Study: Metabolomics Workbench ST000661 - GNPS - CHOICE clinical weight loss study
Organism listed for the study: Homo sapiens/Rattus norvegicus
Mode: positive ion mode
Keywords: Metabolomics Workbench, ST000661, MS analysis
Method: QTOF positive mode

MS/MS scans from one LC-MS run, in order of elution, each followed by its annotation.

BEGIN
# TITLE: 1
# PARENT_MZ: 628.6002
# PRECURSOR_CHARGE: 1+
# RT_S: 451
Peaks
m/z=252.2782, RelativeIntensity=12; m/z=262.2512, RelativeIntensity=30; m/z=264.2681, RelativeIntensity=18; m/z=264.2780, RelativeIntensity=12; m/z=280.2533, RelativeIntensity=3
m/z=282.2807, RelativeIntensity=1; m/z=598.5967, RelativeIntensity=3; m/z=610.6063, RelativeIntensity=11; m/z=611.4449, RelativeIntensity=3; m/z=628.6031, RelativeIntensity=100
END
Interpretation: ceramide; Cer 42:3;O2; C42H79NO3; [M+H-H2O]+.
Annotated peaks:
- 264.2681 = C18H34N+
- 628.6031 = precursor

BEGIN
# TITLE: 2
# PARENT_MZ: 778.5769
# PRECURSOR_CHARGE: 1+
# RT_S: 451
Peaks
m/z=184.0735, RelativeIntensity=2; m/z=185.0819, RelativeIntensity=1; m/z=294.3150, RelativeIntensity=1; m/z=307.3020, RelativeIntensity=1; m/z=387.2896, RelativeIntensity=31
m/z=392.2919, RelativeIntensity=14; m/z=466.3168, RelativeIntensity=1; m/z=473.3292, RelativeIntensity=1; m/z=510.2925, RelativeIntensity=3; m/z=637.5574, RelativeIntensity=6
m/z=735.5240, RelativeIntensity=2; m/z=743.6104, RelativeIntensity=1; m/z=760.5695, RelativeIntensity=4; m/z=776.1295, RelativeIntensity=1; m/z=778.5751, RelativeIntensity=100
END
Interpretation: The ion is C45H81NO7P+. (p = 1.00).
Annotated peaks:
- 184.0735 = C5H15NO4P+
- 387.2896 = C25H39O3+
- 392.2919 = C20H43NO4P+
- 637.5574 = C43H73O3+
- 778.5751 = precursor

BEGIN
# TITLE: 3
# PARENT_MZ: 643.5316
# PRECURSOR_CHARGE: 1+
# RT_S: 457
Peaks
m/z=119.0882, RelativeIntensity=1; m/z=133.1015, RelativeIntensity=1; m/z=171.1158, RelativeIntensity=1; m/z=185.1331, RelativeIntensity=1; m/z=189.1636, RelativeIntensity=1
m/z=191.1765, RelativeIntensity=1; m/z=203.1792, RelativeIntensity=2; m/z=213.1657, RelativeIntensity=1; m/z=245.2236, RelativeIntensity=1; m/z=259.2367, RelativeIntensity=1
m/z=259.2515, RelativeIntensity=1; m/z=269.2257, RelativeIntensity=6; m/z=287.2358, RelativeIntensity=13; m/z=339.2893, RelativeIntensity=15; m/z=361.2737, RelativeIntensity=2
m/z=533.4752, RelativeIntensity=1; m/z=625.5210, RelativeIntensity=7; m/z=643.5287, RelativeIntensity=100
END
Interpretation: C41H71O5+; most likely C41H70O5 as [M+H]+. No structure assigned. Class: Glycerolipids. (p = 0.97).
Annotated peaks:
- 133.1015 = C10H13+
- 185.1331 = C14H17+
- 189.1636 = C14H21+
- 203.1792 = C15H23+
- 269.2257 = C20H29+
- 287.2358 = C20H31O+
- 339.2893 = C21H39O3+
- 361.2737 = C23H37O3+
- 533.4752 = C38H61O+
- 625.5210 = C41H69O4+ (H2O lost)
- 643.5287 = precursor

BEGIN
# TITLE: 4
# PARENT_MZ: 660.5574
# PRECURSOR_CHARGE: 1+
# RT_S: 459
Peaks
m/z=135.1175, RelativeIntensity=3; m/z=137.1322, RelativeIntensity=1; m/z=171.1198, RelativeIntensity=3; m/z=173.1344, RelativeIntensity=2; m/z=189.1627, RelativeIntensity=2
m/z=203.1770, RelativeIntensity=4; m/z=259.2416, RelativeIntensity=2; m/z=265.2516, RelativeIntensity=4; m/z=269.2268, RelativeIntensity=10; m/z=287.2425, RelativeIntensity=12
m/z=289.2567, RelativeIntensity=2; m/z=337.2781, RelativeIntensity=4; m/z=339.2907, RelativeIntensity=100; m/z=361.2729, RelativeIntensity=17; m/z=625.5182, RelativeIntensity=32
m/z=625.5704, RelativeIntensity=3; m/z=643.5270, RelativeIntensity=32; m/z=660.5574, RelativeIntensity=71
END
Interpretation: C41H74NO5+; most likely C41H70O5 as [M+NH4]+. No structure assigned. (p = 1.00).
Annotated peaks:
- 265.2516 = C18H33O+
- 269.2268 = C20H29+
- 339.2907 = C21H39O3+
- 361.2729 = C23H37O3+
- 625.5182 = C41H69O4+ (H2O + NH3 lost)
- 643.5270 = C41H71O5+ (NH3 lost)
- 660.5574 = precursor

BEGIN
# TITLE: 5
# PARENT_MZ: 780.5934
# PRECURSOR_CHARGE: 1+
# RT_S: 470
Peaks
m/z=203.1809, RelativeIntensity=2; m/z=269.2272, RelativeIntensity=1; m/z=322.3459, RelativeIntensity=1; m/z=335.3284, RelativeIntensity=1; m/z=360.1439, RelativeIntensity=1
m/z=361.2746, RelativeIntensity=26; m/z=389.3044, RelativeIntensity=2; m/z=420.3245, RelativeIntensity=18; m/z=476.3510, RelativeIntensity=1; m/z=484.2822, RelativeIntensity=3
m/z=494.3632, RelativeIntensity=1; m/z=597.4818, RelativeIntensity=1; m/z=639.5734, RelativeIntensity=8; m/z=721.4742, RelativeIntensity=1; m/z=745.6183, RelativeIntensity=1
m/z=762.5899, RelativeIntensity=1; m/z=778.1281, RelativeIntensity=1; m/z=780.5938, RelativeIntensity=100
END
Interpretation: C45H83NO7P+; most likely C45H82NO7P as [M+H]+. No structure assigned. Class: Glycerophospholipids. (p = 0.99).
Annotated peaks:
- 203.1809 = C15H23+
- 269.2272 = C20H29+
- 322.3459 = C22H44N+
- 361.2746 = C23H37O3+
- 389.3044 = C25H41O3+
- 484.2822 = C25H43NO6P+
- 639.5734 = C43H75O3+
- 780.5938 = precursor

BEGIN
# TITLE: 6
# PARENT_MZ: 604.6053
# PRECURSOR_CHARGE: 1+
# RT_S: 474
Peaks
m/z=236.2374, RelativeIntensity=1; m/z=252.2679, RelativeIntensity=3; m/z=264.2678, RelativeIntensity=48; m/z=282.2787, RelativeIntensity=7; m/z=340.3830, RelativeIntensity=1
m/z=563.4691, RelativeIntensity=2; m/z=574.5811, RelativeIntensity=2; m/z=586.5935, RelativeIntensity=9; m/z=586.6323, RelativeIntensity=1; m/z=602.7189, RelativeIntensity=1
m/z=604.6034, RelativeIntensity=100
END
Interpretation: The ion is C40H78NO2+. Class: Sphingolipids. (p = 1.00).
Annotated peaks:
- 252.2679 = C17H34N+
- 264.2678 = C18H34N+
- 282.2787 = C18H36NO+
- 586.5935 = C40H76NO+ (H2O lost)
- 604.6034 = precursor

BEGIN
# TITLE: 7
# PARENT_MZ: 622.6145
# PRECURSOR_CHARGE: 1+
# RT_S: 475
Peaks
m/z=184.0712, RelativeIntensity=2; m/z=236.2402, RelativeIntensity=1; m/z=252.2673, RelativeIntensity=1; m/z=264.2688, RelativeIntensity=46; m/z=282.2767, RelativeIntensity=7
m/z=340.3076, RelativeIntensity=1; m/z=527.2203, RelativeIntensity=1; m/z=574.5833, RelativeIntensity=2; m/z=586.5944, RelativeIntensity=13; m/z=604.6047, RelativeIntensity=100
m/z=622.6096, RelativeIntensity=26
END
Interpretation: C40H80NO3+; most likely C40H79NO3 as [M+H]+. No structure assigned. (p = 1.00).
Annotated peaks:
- 264.2688 = C18H34N+
- 586.5944 = C40H76NO+ (2 H2O lost)
- 604.6047 = C40H78NO2+ (H2O lost)
- 622.6096 = precursor

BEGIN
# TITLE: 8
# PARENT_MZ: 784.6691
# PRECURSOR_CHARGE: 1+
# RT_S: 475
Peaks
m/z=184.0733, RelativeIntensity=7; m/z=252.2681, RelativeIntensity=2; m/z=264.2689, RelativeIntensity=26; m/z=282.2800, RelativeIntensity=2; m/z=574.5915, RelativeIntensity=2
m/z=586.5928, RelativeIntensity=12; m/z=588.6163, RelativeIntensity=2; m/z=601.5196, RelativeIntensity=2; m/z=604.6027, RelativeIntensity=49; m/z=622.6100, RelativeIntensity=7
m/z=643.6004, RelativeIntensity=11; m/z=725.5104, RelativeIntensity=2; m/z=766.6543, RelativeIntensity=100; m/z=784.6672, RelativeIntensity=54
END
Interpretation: C46H90NO8+; most likely C46H89NO8 as [M+H]+. No structure assigned. Class: Sphingolipids. (p = 1.00).
Annotated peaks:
- 264.2689 = C18H34N+
- 586.5928 = C40H76NO+
- 604.6027 = C40H78NO2+
- 643.6004 = C43H79O3+
- 766.6543 = C46H88NO7+ (H2O lost)
- 784.6672 = precursor

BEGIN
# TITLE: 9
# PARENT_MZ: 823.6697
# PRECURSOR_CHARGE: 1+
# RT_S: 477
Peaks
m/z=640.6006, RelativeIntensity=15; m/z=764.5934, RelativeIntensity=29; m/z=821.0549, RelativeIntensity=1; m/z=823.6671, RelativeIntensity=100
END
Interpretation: C46H93N2NaO6P+; most likely C46H93N2O6P as [M+Na]+. No structure assigned. (p = 0.99).
Annotated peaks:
- 764.5934 = C43H84NNaO6P+ (C3H9N lost)
- 823.6671 = precursor

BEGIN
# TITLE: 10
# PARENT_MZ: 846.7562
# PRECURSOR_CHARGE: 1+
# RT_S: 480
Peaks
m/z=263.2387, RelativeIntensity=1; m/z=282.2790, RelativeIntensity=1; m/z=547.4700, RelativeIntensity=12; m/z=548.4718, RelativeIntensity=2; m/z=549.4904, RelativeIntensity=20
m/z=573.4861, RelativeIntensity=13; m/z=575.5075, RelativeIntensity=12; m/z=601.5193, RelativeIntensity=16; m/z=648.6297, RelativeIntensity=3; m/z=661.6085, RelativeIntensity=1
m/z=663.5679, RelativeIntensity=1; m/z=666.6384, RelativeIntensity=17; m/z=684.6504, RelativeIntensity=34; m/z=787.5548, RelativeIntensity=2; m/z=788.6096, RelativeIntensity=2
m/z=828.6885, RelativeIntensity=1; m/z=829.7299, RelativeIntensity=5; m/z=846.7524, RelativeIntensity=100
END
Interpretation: The ion is C53H100NO6+. Class: Glycerolipids. (p = 0.98).
Annotated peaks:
- 282.2790 = C18H36NO+
- 547.4700 = C35H63O4+
- 549.4904 = C35H65O4+
- 573.4861 = C37H65O4+
- 575.5075 = C37H67O4+
- 601.5193 = C39H69O4+
- 648.6297 = C42H82NO3+
- 666.6384 = C42H84NO4+
- 684.6504 = C42H86NO5+
- 829.7299 = C53H97O6+ (NH3 lost)
- 846.7524 = precursor

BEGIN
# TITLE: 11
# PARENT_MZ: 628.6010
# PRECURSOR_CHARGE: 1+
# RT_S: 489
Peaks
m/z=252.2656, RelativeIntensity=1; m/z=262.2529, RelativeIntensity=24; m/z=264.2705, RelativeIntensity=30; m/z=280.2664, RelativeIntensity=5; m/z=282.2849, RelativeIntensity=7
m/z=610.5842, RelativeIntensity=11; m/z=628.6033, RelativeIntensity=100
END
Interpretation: Fragments are those of a ceramide. Mass fits Cer 42:3;O2, C42H79NO3, as [M+H-H2O]+.
Annotated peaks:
- 262.2529 = C18H32N+
- 628.6033 = precursor

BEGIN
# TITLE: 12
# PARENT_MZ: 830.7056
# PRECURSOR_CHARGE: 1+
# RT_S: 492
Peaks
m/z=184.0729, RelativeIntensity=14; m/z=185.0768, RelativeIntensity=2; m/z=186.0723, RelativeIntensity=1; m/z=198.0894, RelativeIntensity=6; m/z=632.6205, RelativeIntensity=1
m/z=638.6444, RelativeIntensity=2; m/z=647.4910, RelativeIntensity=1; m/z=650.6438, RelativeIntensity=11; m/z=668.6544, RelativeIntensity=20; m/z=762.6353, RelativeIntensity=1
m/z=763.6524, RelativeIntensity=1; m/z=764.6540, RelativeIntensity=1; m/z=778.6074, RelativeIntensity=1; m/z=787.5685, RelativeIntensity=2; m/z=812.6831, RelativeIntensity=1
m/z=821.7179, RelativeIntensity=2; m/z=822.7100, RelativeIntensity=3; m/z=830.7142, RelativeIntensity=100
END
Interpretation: Lipid: PC O-40:1 (C48H96NO7P, [M+H]+).
Annotated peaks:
- 184.0729 = C5H15NO4P+
- 198.0894 = C6H17NO4P+
- 638.6444 = C41H84NO3+
- 650.6438 = C42H84NO3+
- 668.6544 = C42H86NO4+
- 762.6353 = C43H89NO7P+ (C5H8 lost)
- 764.6540 = C43H91NO7P+ (C5H6 lost)

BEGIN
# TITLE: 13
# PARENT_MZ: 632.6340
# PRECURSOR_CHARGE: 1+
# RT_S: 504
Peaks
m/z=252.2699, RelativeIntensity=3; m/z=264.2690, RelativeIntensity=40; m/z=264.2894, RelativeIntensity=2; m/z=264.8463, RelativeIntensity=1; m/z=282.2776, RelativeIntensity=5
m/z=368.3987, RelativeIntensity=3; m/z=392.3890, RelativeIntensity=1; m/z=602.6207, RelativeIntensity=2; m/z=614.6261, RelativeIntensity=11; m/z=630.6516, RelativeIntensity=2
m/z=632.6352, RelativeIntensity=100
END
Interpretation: The ion is C42H82NO2+. Class: Sphingolipids. (p = 1.00).
Annotated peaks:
- 252.2699 = C17H34N+
- 264.2690 = C18H34N+
- 602.6207 = C41H80NO+ (CH2O lost)
- 614.6261 = C42H80NO+ (H2O lost)
- 632.6352 = precursor

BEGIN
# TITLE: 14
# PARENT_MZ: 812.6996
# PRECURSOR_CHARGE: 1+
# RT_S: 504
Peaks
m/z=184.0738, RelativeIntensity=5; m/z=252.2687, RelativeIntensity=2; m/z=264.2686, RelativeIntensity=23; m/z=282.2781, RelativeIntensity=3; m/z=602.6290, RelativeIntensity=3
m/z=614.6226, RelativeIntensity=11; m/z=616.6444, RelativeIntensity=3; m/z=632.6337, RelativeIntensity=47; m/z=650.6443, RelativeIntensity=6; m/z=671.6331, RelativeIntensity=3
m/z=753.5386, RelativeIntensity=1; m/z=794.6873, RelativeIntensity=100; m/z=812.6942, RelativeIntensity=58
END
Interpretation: C48H94NO8+; most likely C48H93NO8 as [M+H]+. No structure assigned. (p = 1.00).
Annotated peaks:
- 264.2686 = C18H34N+
- 614.6226 = C42H80NO+
- 632.6337 = C42H82NO2+
- 650.6443 = C42H84NO3+
- 794.6873 = C48H92NO7+ (H2O lost)
- 812.6942 = precursor

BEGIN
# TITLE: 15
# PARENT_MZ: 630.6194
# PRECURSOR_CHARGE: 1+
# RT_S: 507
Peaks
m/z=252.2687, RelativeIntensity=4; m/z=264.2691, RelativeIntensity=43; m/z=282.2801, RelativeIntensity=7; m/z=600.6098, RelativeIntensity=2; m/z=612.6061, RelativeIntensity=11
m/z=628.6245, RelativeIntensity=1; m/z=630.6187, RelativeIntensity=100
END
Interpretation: The ion is C42H80NO2+. (p = 1.00).
Annotated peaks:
- 252.2687 = C17H34N+
- 264.2691 = C18H34N+
- 282.2801 = C18H36NO+
- 600.6098 = C41H78NO+ (CH2O lost)
- 612.6061 = C42H78NO+ (H2O lost)
- 630.6187 = precursor

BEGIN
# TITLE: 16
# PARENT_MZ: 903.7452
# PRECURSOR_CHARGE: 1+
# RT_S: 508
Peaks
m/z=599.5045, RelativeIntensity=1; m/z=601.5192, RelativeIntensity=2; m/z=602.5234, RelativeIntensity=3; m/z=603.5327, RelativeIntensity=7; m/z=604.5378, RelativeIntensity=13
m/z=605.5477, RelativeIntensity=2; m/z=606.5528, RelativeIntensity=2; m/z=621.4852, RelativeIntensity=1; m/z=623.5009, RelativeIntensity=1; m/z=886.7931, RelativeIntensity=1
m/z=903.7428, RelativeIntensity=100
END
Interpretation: Tentative composition C57H100NaO6+.

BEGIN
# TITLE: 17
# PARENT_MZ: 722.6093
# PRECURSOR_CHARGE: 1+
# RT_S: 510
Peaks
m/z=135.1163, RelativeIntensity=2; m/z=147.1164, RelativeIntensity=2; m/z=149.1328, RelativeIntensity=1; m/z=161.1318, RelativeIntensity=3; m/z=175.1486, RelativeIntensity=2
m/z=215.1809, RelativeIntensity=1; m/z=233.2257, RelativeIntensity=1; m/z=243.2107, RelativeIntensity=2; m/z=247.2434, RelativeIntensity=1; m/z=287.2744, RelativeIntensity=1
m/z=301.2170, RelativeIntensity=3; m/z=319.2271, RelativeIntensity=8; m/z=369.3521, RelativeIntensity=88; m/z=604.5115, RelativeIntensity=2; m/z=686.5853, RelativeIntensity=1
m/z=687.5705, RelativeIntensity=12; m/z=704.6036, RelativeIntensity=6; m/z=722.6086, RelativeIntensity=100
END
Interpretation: Lipid CE 20:4;O2 (C47H76O4, [M+NH4]+); chains and positions are not fixed. (p = 0.93).
Annotated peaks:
- 319.2271 = C20H31O3+
- 369.3521 = C27H45+
- 687.5705 = C47H75O3+ (H2O + NH3 lost)
- 722.6086 = precursor

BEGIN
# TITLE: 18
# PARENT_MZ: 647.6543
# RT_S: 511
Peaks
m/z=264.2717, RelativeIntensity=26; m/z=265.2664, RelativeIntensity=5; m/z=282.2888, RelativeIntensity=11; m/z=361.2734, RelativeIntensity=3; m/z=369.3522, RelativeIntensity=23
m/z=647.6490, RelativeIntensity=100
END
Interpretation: Unknown.

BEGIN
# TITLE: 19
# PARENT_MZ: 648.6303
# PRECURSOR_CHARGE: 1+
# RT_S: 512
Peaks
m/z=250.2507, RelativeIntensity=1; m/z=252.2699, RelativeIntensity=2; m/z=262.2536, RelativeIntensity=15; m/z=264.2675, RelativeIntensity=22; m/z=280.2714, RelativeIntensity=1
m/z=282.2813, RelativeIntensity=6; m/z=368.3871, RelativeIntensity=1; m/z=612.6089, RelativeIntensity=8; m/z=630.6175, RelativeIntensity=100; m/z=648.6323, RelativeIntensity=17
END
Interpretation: C42H82NO3+; most likely C42H81NO3 as [M+H]+. No structure assigned. (p = 0.98).
Annotated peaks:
- 262.2536 = C18H32N+
- 264.2675 = C18H34N+
- 612.6089 = C42H78NO+ (2 H2O lost)
- 630.6175 = C42H80NO2+ (H2O lost)
- 648.6323 = precursor

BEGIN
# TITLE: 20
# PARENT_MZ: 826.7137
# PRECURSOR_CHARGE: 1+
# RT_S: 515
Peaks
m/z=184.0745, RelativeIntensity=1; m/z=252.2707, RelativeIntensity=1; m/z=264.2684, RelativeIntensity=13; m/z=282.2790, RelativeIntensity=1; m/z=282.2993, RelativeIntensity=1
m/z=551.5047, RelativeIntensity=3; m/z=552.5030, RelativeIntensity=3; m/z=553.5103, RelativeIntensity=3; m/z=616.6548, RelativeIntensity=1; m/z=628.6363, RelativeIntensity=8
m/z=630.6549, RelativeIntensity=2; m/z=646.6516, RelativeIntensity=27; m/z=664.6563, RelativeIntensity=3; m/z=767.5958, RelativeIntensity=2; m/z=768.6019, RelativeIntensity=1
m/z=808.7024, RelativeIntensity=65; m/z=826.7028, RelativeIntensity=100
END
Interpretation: C49H96NO8+; most likely C49H95NO8 as [M+H]+. No structure assigned. Class: Sphingolipids. (p = 0.99).
Annotated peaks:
- 264.2684 = C18H34N+
- 551.5047 = C35H67O4+
- 628.6363 = C43H82NO+
- 646.6516 = C43H84NO2+
- 808.7024 = C49H94NO7+ (H2O lost)

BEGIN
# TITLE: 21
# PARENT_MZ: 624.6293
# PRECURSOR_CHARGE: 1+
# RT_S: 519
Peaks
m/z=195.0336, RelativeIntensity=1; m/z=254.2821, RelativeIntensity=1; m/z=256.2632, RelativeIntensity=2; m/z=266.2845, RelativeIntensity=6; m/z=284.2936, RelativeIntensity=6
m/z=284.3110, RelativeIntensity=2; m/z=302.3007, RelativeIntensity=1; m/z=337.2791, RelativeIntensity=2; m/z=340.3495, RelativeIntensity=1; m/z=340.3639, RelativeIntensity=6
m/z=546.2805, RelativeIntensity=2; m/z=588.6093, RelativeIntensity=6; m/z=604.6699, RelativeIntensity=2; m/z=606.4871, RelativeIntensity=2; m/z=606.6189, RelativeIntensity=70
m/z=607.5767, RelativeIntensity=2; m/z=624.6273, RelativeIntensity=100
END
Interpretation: C40H81NO3, seen as [M+H]+: Cer 40:0;O2.
Annotated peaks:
- 256.2632 = C16H34NO+
- 266.2845 = C18H36N+
- 284.2936 = C18H38NO+
- 588.6093 = C40H78NO+ (2 H2O lost)
- 606.6189 = C40H80NO2+ (H2O lost)
- 624.6273 = precursor

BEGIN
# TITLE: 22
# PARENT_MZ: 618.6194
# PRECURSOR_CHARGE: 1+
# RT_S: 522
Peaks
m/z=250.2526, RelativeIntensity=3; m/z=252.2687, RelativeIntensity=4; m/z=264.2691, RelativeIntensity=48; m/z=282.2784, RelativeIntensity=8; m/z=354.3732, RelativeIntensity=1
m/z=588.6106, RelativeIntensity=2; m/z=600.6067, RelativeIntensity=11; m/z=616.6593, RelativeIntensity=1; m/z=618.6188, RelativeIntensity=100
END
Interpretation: The ion is C41H80NO2+. Class: Sphingolipids. (p = 1.00).
Annotated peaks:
- 250.2526 = C17H32N+
- 252.2687 = C17H34N+
- 264.2691 = C18H34N+
- 282.2784 = C18H36NO+
- 588.6106 = C40H78NO+ (CH2O lost)
- 600.6067 = C41H78NO+ (H2O lost)
- 618.6188 = precursor

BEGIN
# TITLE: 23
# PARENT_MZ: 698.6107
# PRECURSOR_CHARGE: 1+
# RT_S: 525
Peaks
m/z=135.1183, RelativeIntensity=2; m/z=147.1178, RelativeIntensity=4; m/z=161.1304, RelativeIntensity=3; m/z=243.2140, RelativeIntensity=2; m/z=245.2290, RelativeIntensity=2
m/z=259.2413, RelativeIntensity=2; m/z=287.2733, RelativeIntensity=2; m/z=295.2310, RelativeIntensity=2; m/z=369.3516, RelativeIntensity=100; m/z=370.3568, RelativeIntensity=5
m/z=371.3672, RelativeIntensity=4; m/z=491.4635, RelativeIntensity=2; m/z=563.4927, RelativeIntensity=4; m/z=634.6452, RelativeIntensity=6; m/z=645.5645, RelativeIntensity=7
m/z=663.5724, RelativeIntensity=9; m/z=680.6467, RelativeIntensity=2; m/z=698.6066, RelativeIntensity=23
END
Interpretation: C45H80NO4+; most likely C45H76O4 as [M+NH4]+. No structure assigned. (p = 0.96).
Annotated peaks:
- 369.3516 = C27H45+
- 645.5645 = C45H73O2+ (2 H2O + NH3 lost)
- 663.5724 = C45H75O3+ (H2O + NH3 lost)
- 698.6066 = precursor

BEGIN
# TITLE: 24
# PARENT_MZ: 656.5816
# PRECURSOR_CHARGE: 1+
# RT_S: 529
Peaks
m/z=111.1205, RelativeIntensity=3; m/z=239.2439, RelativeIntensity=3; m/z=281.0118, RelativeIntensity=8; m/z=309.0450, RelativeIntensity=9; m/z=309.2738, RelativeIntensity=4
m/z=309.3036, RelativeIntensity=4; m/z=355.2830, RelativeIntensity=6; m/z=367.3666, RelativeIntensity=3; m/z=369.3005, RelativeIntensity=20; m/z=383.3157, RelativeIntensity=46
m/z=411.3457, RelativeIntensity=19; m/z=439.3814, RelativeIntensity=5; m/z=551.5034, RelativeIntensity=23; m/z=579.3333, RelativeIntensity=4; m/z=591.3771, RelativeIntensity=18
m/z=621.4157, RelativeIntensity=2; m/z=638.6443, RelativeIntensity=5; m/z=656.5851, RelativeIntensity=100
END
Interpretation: C39H78NO6+; most likely C39H74O6 as [M+NH4]+. No structure assigned. (p = 0.95).
Annotated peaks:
- 355.2830 = C21H39O4+
- 369.3005 = C22H41O4+
- 383.3157 = C23H43O4+
- 411.3457 = C25H47O4+
- 551.5034 = C35H67O4+
- 656.5851 = precursor

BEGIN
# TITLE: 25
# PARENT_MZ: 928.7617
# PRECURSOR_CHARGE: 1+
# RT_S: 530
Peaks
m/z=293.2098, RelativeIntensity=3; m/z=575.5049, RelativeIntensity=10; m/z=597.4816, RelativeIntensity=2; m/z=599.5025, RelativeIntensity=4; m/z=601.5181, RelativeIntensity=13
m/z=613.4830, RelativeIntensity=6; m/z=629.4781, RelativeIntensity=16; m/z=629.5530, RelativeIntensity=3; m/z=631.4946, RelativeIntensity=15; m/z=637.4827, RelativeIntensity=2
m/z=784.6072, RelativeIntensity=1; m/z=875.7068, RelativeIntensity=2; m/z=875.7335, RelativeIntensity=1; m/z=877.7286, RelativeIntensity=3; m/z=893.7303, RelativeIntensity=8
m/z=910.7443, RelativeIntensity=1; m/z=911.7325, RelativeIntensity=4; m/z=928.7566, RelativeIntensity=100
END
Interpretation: C57H102NO8+; most likely C57H98O8 as [M+NH4]+. No structure assigned. Class: Glycerolipids. (p = 0.90).
Annotated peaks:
- 293.2098 = C18H29O3+
- 575.5049 = C37H67O4+
- 599.5025 = C39H67O4+
- 601.5181 = C39H69O4+
- 613.4830 = C39H65O5+
- 629.4781 = C39H65O6+
- 629.5530 = C41H73O4+
- 631.4946 = C39H67O6+
- 784.6072 = C48H82NO7+
- 875.7335 = C54H99O8+ (C3H3N lost)
- 911.7325 = C57H99O8+ (NH3 lost)
- 928.7566 = precursor

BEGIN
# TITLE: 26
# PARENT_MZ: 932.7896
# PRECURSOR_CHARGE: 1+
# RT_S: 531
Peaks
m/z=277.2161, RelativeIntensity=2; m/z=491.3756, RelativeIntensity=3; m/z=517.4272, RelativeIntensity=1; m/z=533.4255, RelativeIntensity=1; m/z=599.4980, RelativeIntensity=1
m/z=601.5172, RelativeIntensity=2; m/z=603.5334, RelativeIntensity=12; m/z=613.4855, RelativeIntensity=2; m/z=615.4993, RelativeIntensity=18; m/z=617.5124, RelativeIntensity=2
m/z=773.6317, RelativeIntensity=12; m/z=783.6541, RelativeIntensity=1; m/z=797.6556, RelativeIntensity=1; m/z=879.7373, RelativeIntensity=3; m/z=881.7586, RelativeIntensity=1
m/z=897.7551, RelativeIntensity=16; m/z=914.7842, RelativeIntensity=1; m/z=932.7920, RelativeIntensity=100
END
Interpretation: Tentative composition C57H106NO8+.
Annotated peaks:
- 277.2161 = C18H29O2+
- 491.3756 = C30H51O5+
- 517.4272 = C33H57O4+
- 601.5172 = C39H69O4+
- 603.5334 = C39H71O4+
- 615.4993 = C39H67O5+
- 617.5124 = C39H69O5+
- 773.6317 = C48H85O7+
- 897.7551 = C57H101O7+ (H2O + NH3 lost)
- 914.7842 = C57H104NO7+ (H2O lost)
- 932.7920 = precursor

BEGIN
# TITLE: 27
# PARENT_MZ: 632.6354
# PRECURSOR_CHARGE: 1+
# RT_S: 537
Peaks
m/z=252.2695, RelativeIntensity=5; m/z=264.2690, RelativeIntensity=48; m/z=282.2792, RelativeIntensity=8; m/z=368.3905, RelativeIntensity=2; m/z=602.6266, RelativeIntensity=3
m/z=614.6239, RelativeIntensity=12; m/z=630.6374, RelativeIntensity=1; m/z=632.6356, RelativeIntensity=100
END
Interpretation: The ion is C42H82NO2+. (p = 1.00).
Annotated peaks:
- 252.2695 = C17H34N+
- 264.2690 = C18H34N+
- 282.2792 = C18H36NO+
- 602.6266 = C41H80NO+ (CH2O lost)
- 614.6239 = C42H80NO+ (H2O lost)
- 632.6356 = precursor

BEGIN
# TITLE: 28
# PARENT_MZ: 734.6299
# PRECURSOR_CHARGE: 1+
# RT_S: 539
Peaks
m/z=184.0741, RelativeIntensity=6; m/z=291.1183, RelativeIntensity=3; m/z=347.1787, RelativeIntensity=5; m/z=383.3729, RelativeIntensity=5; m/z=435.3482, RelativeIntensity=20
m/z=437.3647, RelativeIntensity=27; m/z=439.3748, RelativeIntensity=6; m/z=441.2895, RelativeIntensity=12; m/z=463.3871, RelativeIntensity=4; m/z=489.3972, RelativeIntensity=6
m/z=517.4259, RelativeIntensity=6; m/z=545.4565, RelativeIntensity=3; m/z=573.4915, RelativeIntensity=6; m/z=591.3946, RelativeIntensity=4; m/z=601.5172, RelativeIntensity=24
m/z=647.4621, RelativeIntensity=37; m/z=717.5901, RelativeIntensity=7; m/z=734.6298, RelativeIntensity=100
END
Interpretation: [M+NH4]+ of TG 42:3, C45H80O6 (rule-based lipid annotation). Only the total of carbons and double bonds is known.
Annotated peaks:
- 435.3482 = C27H47O4+
- 437.3647 = C27H49O4+
- 489.3972 = C31H53O4+
- 517.4259 = C33H57O4+
- 545.4565 = C35H61O4+
- 573.4915 = C37H65O4+
- 601.5172 = C39H69O4+
- 734.6298 = precursor

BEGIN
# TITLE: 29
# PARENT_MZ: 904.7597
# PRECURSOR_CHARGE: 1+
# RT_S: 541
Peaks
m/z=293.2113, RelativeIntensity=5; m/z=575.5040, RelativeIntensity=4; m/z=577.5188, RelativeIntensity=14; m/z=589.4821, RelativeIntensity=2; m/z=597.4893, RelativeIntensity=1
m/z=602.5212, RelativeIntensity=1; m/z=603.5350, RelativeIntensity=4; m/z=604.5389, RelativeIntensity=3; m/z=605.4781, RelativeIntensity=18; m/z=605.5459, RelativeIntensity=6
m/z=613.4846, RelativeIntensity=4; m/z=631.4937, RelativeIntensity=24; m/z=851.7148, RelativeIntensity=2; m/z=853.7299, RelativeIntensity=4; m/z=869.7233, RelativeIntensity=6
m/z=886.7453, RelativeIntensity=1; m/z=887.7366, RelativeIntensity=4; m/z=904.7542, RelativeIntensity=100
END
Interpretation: Tentative: TG 52:4;O2 (C55H98O8, [M+NH4]+).
Annotated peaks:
- 293.2113 = C18H29O3+
- 577.5188 = C37H69O4+
- 589.4821 = C37H65O5+
- 603.5350 = C39H71O4+
- 605.4781 = C37H65O6+
- 631.4937 = C39H67O6+
- 851.7148 = C55H95O6+ (2 H2O + NH3 lost)
- 904.7542 = precursor
